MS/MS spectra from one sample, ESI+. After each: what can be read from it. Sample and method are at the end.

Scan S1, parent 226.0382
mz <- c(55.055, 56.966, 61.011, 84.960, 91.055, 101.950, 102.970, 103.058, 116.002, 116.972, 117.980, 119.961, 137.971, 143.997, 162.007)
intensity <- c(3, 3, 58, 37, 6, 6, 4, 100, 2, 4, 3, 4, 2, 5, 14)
Not annotated. Observed at 10.3 min.

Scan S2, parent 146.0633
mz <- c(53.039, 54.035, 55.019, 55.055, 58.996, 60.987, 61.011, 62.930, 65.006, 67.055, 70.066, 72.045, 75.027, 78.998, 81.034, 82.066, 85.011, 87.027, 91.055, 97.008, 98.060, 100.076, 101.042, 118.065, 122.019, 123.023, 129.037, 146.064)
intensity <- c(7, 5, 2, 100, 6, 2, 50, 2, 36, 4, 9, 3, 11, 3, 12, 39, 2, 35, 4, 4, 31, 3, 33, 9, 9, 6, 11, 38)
ann <- c("C4H5+ loss of C2H7NOS", "C3H4N+ loss of C3H8OS", NA, "C4H7+ loss of C2H5NOS", "C2H3S+ loss of C4H9NO", NA, "C2H5S+ loss of C4H7NO", NA, "CH5OS+ loss of C5H7N", "C5H7+ loss of CH5NOS", "C4H8N+ loss of C2H4OS", NA, "C3H7S+ loss of C3H5NO", NA, "C5H5O+ loss of CH7NS", "C5H8N+ loss of CH4OS", NA, "C4H7S+ loss of C2H5NO", NA, NA, "C5H8NO+ loss of CH4S", NA, "C5H9S+ loss of CH3NO", NA, NA, NA, "C6H9OS+ loss of NH3", "C6H12NOS+ precursor")
Ion formula C6H12NOS+; adduct and structure open. Estimated probability 1.00. Observed at 9.9 min.

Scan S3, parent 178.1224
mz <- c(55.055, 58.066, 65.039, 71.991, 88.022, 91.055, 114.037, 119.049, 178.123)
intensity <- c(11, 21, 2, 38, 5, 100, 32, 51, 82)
ann <- c("C4H7+ loss of C7H9NO", "C3H8N+ loss of C8H8O", NA, NA, NA, "C7H7+ loss of C4H9NO", NA, "C8H7O+ loss of C3H9N", "C11H16NO+ precursor")
Ion formula C11H16NO+; adduct and structure open. Estimated probability 1.00. Observed at 10.0 min.
Possible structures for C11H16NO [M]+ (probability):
  0.09 trimethyl-(2-oxo-1-phenylethyl)azanium, C[N+](C)(C)C(C=O)c1ccccc1
  0.09 (4-formylphenyl)methyl-trimethylazanium, C[N+](C)(C)Cc1ccc(C=O)cc1
  0.07 trimethyl(phenacyl)azanium, C[N+](C)(C)CC(=O)c1ccccc1
  0.75 not listed

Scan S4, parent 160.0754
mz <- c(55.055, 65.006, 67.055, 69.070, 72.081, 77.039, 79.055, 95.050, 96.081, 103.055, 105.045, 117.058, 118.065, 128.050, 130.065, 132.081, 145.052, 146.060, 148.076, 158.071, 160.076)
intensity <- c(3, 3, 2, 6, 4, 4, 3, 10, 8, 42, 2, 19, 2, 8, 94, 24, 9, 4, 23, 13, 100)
ann <- c(NA, NA, NA, NA, NA, "C6H5+ loss of C4H5NO", NA, "C6H7O+ loss of C4H3N", NA, "C8H7+ loss of C2H3NO", NA, "C8H7N+•", NA, "C9H6N+ loss of CH4O", "C9H8N+ loss of CH2O", "C9H10N+ loss of CO", NA, "C9H8NO+ loss of CH2", NA, NA, NA)
Ion formula C10H10NO+; adduct and structure open. Estimated probability 1.00. Observed at 10.0 min.

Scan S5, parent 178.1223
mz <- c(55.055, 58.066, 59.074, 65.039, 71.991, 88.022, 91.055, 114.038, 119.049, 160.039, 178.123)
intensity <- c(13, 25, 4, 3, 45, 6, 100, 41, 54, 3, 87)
ann <- c("C4H7+ loss of C7H9NO", "C3H8N+ loss of C8H8O", NA, NA, NA, NA, "C7H7+ loss of C4H9NO", NA, "C8H7O+ loss of C3H9N", NA, "C11H16NO+ precursor")
Ion formula C11H16NO+; adduct and structure open. Estimated probability 1.00. Observed at 9.8 min.
Possible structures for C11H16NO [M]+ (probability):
  0.09 trimethyl-(2-oxo-1-phenylethyl)azanium, C[N+](C)(C)C(C=O)c1ccccc1
  0.09 (4-formylphenyl)methyl-trimethylazanium, C[N+](C)(C)Cc1ccc(C=O)cc1
  0.07 trimethyl(phenacyl)azanium, C[N+](C)(C)CC(=O)c1ccccc1
  0.75 not listed

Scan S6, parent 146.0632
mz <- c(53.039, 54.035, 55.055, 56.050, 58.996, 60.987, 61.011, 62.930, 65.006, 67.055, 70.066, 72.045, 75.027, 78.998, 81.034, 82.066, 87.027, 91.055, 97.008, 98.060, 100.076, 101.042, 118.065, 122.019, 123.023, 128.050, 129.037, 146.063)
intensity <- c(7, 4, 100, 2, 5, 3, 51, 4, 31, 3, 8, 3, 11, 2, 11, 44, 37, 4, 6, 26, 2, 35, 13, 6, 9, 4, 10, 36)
ann <- c("C4H5+ loss of C2H7NOS", NA, "C4H7+ loss of C2H5NOS", NA, "C2H3S+ loss of C4H9NO", NA, "C2H5S+ loss of C4H7NO", NA, "CH5OS+ loss of C5H7N", NA, "C4H8N+ loss of C2H4OS", NA, "C3H7S+ loss of C3H5NO", NA, "C5H5O+ loss of CH7NS", "C5H8N+ loss of CH4OS", "C4H7S+ loss of C2H5NO", NA, NA, "C5H8NO+ loss of CH4S", NA, "C5H9S+ loss of CH3NO", NA, NA, NA, NA, "C6H9OS+ loss of NH3", "C6H12NOS+ precursor")
Ion formula C6H12NOS+; adduct and structure open. Likely class: Sulfoxides. Estimated probability 1.00. Observed at 10.2 min.

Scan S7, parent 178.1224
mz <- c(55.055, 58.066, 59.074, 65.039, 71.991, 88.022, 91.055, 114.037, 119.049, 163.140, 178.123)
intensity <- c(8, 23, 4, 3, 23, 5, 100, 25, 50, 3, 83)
ann <- c("C4H7+ loss of C7H9NO", "C3H8N+ loss of C8H8O", NA, NA, NA, NA, "C7H7+ loss of C4H9NO", NA, "C8H7O+ loss of C3H9N", NA, "C11H16NO+ precursor")
Ion formula C11H16NO+; adduct and structure open. Estimated probability 1.00. Observed at 10.4 min.
Possible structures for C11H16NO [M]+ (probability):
  0.09 trimethyl-(2-oxo-1-phenylethyl)azanium, C[N+](C)(C)C(C=O)c1ccccc1
  0.09 (4-formylphenyl)methyl-trimethylazanium, C[N+](C)(C)Cc1ccc(C=O)cc1
  0.07 trimethyl(phenacyl)azanium, C[N+](C)(C)CC(=O)c1ccccc1
  0.75 not listed

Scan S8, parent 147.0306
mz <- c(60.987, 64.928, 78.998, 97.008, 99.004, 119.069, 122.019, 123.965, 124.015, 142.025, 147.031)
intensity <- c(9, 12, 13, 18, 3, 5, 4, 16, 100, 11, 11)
No annotation. Observed at 10.0 min.

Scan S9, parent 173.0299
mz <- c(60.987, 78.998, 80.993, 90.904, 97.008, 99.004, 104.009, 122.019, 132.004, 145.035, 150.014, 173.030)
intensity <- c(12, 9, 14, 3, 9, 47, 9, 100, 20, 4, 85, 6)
Not annotated. Observed at 10.3 min.

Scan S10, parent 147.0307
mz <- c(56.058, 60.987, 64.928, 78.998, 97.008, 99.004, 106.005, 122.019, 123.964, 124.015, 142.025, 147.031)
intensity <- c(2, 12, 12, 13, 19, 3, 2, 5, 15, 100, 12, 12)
No annotation. Observed at 10.2 min.

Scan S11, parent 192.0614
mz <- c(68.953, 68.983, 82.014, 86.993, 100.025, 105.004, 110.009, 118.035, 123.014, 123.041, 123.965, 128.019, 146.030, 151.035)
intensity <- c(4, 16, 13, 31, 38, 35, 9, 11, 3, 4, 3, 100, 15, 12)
Unassigned. Observed at 9.9 min.

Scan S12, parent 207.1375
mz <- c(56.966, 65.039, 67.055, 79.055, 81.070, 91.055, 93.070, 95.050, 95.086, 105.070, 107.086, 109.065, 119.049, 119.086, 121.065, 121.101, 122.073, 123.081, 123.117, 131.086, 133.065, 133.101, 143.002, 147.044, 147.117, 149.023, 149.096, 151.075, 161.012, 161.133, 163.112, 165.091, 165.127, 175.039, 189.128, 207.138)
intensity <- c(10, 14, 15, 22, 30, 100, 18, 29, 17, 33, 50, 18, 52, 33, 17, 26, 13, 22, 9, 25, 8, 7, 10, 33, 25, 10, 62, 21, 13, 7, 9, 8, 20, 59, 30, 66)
ann <- c(NA, "C5H5+ loss of C8H14O2", "C5H7+ loss of C8H12O2", "C6H7+ loss of C7H12O2", "C6H9+ loss of C7H10O2", "C7H7+ loss of C6H12O2", "C7H9+ loss of C6H10O2", "C6H7O+ loss of C7H12O", "C7H11+ loss of C6H8O2", "C8H9+ loss of C5H10O2", "C8H11+ loss of C5H8O2", "C7H9O+ loss of C6H10O", "C8H7O+ loss of C5H12O", "C9H11+ loss of C4H8O2", "C8H9O+ loss of C5H10O", "C9H13+ loss of C4H6O2", "C8H10O+•", "C8H11O+ loss of C5H8O", "C9H15+ loss of C4H4O2", "C10H11+ loss of C3H8O2", "C9H9O+ loss of C4H10O", "C10H13+ loss of C3H6O2", NA, NA, "C11H15+ loss of C2H4O2", NA, "C10H13O+ loss of C3H6O", "C9H11O2+ loss of C4H8", NA, "C12H17+ loss of CH2O2", "C11H15O+ loss of C2H4O", "C10H13O2+ loss of C3H6", "C11H17O+ loss of C2H2O", NA, "C13H17O+ loss of H2O", "C13H19O2+ precursor")
Ion formula C13H19O2+; adduct and structure open. Estimated probability 0.99. Observed at 9.8 min.

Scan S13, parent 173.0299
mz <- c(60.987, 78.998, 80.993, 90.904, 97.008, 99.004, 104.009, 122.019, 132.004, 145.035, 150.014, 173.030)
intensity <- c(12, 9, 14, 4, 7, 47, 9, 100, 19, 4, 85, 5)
Not annotated. Observed at 10.1 min.

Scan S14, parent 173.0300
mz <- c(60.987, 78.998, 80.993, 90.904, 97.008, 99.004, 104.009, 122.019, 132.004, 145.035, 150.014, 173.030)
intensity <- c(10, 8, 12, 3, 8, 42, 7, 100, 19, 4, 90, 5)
No confident match or formula. Observed at 9.9 min.

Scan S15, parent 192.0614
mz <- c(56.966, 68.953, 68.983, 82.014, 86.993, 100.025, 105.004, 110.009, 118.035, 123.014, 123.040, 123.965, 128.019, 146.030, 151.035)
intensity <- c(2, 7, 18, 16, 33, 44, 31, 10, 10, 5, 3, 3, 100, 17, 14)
Unassigned. Observed at 10.1 min.

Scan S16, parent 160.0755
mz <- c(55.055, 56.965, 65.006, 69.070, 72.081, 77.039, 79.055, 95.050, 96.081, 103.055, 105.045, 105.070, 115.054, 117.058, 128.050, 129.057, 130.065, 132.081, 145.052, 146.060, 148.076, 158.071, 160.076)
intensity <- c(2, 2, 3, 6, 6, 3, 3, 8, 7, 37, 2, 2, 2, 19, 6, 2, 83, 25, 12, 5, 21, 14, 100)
ann <- c(NA, NA, NA, NA, NA, NA, NA, "C6H7O+ loss of C4H3N", NA, "C8H7+ loss of C2H3NO", NA, NA, NA, "C8H7N+•", "C9H6N+ loss of CH4O", NA, "C9H8N+ loss of CH2O", "C9H10N+ loss of CO", "C9H7NO+•", "C9H8NO+ loss of CH2", NA, NA, NA)
Ion formula C10H10NO+; adduct and structure open. Estimated probability 1.00. Observed at 10.2 min.

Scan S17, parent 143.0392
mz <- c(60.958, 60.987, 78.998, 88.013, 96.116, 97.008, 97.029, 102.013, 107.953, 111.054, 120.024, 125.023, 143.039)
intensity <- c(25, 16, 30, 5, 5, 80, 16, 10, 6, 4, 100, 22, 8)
No confident match or formula. Observed at 10.0 min.

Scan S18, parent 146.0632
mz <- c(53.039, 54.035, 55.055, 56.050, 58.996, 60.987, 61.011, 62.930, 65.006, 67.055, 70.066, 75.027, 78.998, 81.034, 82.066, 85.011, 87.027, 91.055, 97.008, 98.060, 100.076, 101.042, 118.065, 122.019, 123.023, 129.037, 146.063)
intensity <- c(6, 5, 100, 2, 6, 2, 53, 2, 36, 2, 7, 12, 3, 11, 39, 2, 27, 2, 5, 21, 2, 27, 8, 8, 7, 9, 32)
ann <- c("C4H5+ loss of C2H7NOS", "C3H4N+ loss of C3H8OS", "C4H7+ loss of C2H5NOS", NA, "C2H3S+ loss of C4H9NO", NA, "C2H5S+ loss of C4H7NO", NA, "CH5OS+ loss of C5H7N", NA, "C4H8N+ loss of C2H4OS", "C3H7S+ loss of C3H5NO", NA, "C5H5O+ loss of CH7NS", "C5H8N+ loss of CH4OS", NA, "C4H7S+ loss of C2H5NO", NA, NA, "C5H8NO+ loss of CH4S", NA, "C5H9S+ loss of CH3NO", NA, NA, NA, "C6H9OS+ loss of NH3", "C6H12NOS+ precursor")
Ion formula C6H12NOS+; adduct and structure open. Estimated probability 1.00. Observed at 10.4 min.

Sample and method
Organism: Arabidopsis thaliana
Instrument: Q Exactive
This injection: time: 3 h after wounding; treatment: wounding; material: leaves; extract: methanol-water (1:1); setting: far-red enriched light; genotype: wild type (Col); method: C18 reverse phase, positive ESI, Q Exactive
Study: Athaliana WT mutant 0-6h positive mode
